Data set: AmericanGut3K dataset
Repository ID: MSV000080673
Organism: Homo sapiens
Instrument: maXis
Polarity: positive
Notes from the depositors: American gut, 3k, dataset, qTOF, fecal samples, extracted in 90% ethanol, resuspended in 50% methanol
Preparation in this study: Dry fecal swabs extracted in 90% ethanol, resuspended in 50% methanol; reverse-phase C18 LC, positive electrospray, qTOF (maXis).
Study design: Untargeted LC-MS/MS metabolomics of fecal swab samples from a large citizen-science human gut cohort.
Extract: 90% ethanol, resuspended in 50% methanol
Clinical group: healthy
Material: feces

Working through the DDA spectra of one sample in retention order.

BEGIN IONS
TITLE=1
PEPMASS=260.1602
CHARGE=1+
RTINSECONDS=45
260.1635 10
258.1342 6
254.9131 4
243.1268 21
237.0076 6
225.1472 7
207.0156 4
197.1225 6
196.0949 6
190.1236 5
189.1227 23 C8H17N2O3+ (loss of C3H5NO)
186.1181 5
185.1280 100 C9H17N2O2+ (loss of C2H5NO2)
158.1391 4
157.1342 83 C8H17N2O+
157.0890 3
152.1411 6
151.0901 8
147.1105 9
140.9139 3
132.1022 11 C6H14NO2+
130.0866 3
129.1299 4
129.1042 4
129.0649 6 C5H9N2O2+
119.0493 4
107.0034 8
86.0954 55 C5H12N+
END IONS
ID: Ion C11H22N3O4+, likely [M+H]+ of C11H21N3O4; structure open.
Chance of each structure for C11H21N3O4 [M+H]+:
  Ala-Leu-Gly, CC(C)CC(NC(=O)C(C)N)C(=O)NCC(=O)O 34%
  Ala-Ile-Gly, CCC(C)C(NC(=O)C(C)N)C(=O)NCC(=O)O 7%
  other 59%

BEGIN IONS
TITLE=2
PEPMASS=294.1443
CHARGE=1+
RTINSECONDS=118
279.0683 5
278.1176 4
277.1188 7 C14H17N2O4+ (loss of NH3)
276.1588 8
275.1285 9
260.1079 5
259.0615 7
250.1167 5 C12H16N3O3+ (loss of C2H4O)
249.1692 6
230.1956 7
226.0804 6 C9H12N3O4+ (loss of C5H8)
220.8571 5
204.9871 5
200.9213 6
192.0970 4 C6H14N3O4+
184.0922 4
174.9028 4
172.1389 4
166.0861 100 C9H12NO2+
158.0838 5
156.0699 5
154.0733 8
129.0659 12 C5H9N2O2+
121.0824 6
120.0797 32 C8H10N+
115.0605 5
101.0674 13
86.0954 5 C5H12N+
END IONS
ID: Ion C14H20N3O4+, likely [M+H]+ of C14H19N3O4; structure open. Likely class: Carboxylic acids and derivatives.
Chance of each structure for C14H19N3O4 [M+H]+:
  Gln-Phe, NC(=O)CCC(N)C(=O)NC(Cc1ccccc1)C(=O)O 9%
  Ala-Gly-Phe, CC(N)C(=O)NCC(=O)NC(Cc1ccccc1)C(=O)O 6%
  other 85%

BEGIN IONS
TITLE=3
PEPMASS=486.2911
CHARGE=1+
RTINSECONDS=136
486.2921 43 C22H40N5O7+ precursor
469.2841 4
468.2813 3
387.2222 3
300.1911 7 C14H26N3O4+
275.1449 4
274.1385 42 C11H20N3O5+
256.1278 3
213.1612 10
188.1100 9
187.1075 100 C8H15N2O3+
185.1645 10 C10H21N2O+
185.0934 7
157.0980 3
86.0970 2
END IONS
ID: Ion C22H40N5O7+, likely [M+H]+ of C22H39N5O7; structure open.
Chance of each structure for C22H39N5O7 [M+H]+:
  CC(C)CC(NC(=O)C(N)C(C)C)C(=O)NC(CO)C(=O)N1CCCC1C(=O)NC(C)C(=O)O 11%
  CCC(C)C(NC(=O)C(N)C(C)C)C(=O)NC(CO)C(=O)N1CCCC1C(=O)NC(C)C(=O)O (in silico) 3%
  other 86%

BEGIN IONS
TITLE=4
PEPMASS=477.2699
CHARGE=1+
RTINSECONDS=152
477.2698 39 C24H37N4O6+ precursor
363.2082 12 C23H27N2O2+
362.2084 53
317.1843 11 C18H25N2O3+
280.1367 16
279.1333 100 C14H19N2O4+
225.0978 2
200.1467 3
199.1437 32 C10H19N2O2+
172.1532 2
171.1476 20
137.0791 4
136.0746 46 C8H10NO+
119.0471 2
116.0698 20 C5H10NO2+
END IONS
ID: Ion C24H37N4O6+, likely [M+H]+ of C24H36N4O6; structure open.

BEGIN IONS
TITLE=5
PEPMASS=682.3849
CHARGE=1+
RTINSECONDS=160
682.3856 100 C28H60NO17+ precursor
680.2302 3
679.3651 4
679.3212 5
664.2724 3
663.2883 9
662.2698 4
657.4084 3
639.8724 2
622.1495 3
622.0386 2
613.3033 3
570.3194 4
569.3162 7 C26H49O13+
568.1549 3
565.9559 3
505.3399 3
504.3074 21
503.3088 74 C25H45NO9+•
503.2537 3
391.6876 3
204.0816 4 C15H10N+
177.1109 12
175.0937 3
139.9665 3
133.0852 29 C6H13O3+
132.9361 3
89.0592 16 C4H9O2+
END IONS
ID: The ion is C28H60NO17+.

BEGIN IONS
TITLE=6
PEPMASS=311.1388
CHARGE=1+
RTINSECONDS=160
302.1570 9
295.1154 19
294.1125 100 C18H16NO3+ (loss of NH3)
292.8683 7
287.6823 10
253.1106 10 C16H15NO2+•
246.0556 7
235.0953 10
234.0872 40
233.0695 8 C15H9N2O+ (loss of C3H10O2)
223.0375 7
206.0958 15 C15H12N+
205.0974 32 C11H13N2O2+
205.0558 9
200.0677 33
192.0813 9 C14H10N+
189.0707 11
188.0697 34 C11H10NO2+
181.0915 12
177.1127 11
170.0603 13 C11H8NO+
161.1018 7
143.1178 12
132.1029 9
130.0642 70 C9H8N+
121.0840 7
120.0772 8
115.0743 11 C6H11O2+
END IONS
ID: The ion is C18H19N2O3+.

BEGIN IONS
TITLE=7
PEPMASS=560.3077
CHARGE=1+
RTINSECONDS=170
560.3062 16 C28H42N5O7+ precursor
558.3056 7
558.0612 3
557.3298 3
557.2314 3
542.3039 2
542.2126 2
517.4876 2
516.2838 3
503.3127 4
492.1968 2
412.9249 2
406.6646 2
384.2044 2
371.6882 2
348.1747 3
313.1956 14
312.1906 100 C15H26N3O4+
275.1354 2
253.0963 2
244.0934 2
221.1314 4
215.1384 20 C10H19N2O3+
195.1122 4 C10H15N2O2+
195.0619 2
177.1062 2
169.0759 2
133.0870 5
END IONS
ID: Ion C28H42N5O7+, likely [M+H]+ of C28H41N5O7; structure open.
Chance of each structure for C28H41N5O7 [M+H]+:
  CC(C)C(NC(=O)C1CCCN1C(=O)C1CCCN1C(=O)C(NC(=O)C(N)Cc1ccccc1)C(C)O)C(=O)O (in silico) 22%
  other 78%

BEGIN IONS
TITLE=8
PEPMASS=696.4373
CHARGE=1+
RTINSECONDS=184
696.4379 100 C30H66NO16+ precursor
694.3366 1
693.3249 1
681.4216 2
680.4091 8 C29H62NO16+ (loss of CH4)
680.3207 1
679.4113 19 C30H63O16+ (loss of NH3)
591.3641 1
441.2654 1
397.2451 1
353.2152 1
327.1978 1
309.1838 1
283.1735 1
265.1650 2 C12H25O6+
223.1517 1
221.1342 3
219.1242 1
178.1103 1
177.1114 8
175.0949 1
135.1022 1
134.0893 1
133.0847 26 C6H13O3+
131.0700 2 C6H11O3+
89.0588 26 C4H9O2+
87.0428 3
END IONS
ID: The ion is C30H66NO16+.

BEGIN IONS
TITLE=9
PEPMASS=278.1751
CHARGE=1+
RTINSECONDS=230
278.1748 100 C16H24NO3+ precursor
262.1515 2
246.1393 2
244.9062 2
238.2846 2
225.1197 2
219.0564 1
204.9995 2
201.1162 2
199.1716 2
199.1012 2
193.0855 5 C11H13O3+ (loss of C5H11N)
182.9886 1
170.0754 2
169.9324 2
168.1322 5
166.0857 2 C9H12NO2+
154.9945 1
150.0601 2
149.0556 2
141.1251 2
131.0450 2
123.0431 2 C7H7O2+
112.0727 3
105.0700 2 C8H9+
98.0644 3
87.0926 2
86.0961 28 C5H12N+
END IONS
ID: Ion C16H24NO3+, likely [M+H]+ of C16H23NO3; structure open.
